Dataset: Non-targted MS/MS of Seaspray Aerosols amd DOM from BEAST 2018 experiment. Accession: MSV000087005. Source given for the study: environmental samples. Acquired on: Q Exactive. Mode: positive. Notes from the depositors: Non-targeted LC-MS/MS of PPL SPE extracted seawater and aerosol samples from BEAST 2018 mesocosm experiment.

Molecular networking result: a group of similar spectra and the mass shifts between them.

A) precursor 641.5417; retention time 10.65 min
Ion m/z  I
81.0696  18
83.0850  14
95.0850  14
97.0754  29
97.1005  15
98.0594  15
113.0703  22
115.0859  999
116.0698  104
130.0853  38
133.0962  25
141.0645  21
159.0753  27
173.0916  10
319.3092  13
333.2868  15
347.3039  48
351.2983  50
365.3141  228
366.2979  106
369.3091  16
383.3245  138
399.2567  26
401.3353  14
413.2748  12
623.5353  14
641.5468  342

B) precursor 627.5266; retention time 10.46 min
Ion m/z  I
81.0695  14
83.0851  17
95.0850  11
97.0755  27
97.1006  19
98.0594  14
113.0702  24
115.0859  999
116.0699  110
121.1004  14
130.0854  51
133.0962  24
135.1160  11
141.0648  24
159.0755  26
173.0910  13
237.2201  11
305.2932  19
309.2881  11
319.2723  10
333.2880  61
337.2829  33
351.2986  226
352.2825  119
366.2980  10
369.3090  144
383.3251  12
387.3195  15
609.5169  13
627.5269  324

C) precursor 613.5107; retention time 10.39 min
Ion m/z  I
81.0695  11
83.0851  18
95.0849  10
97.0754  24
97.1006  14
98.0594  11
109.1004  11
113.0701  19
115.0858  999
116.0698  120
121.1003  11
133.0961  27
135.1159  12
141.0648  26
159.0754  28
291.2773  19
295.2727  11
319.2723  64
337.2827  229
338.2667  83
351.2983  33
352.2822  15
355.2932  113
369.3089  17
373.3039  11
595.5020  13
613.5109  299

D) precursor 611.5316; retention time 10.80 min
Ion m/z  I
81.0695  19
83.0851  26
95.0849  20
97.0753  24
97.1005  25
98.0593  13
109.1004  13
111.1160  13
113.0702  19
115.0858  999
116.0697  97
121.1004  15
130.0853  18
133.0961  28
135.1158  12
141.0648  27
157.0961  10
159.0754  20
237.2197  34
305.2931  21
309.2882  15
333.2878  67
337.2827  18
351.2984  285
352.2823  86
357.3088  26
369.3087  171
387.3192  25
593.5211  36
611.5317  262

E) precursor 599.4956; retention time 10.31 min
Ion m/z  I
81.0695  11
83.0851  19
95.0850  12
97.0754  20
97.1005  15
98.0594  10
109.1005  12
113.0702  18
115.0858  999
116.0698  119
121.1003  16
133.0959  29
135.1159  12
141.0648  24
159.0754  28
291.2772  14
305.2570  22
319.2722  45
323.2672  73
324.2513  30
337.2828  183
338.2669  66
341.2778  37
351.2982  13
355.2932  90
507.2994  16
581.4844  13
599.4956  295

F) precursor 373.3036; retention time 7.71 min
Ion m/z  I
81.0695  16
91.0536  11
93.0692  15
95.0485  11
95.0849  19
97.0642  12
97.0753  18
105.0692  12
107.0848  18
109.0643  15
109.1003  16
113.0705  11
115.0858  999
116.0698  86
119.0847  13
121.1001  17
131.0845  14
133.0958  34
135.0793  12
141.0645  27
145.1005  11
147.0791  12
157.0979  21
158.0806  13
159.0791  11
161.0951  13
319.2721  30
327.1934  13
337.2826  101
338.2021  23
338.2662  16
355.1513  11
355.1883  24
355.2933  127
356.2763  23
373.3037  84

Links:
B - D: 15.9951 (+O)
A - B: 14.0151 (+CH2)
B - C: 14.0159 (+CH2)
C - E: 14.0151 (+CH2)
C - F: 240.2071 (+C15H28O2)

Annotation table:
D: C36H71N2O5+; most likely C36H70N2O5 as [M+H]+. No structure assigned.
B: C36H71N2O6+; most likely C36H70N2O6 as [M+H]+. No structure assigned.
A: C37H73N2O6+; most likely C37H72N2O6 as [M+H]+. No structure assigned.
C: C35H69N2O6+; most likely C35H68N2O6 as [M+H]+. No structure assigned. Likely class: Carboxylic acids and derivatives.
E: C34H67N2O6+; most likely C34H66N2O6 as [M+H]+. No structure assigned. Likely class: Carboxylic acids and derivatives.
F: C20H41N2O4+; most likely C20H40N2O4 as [M+H]+. No structure assigned.
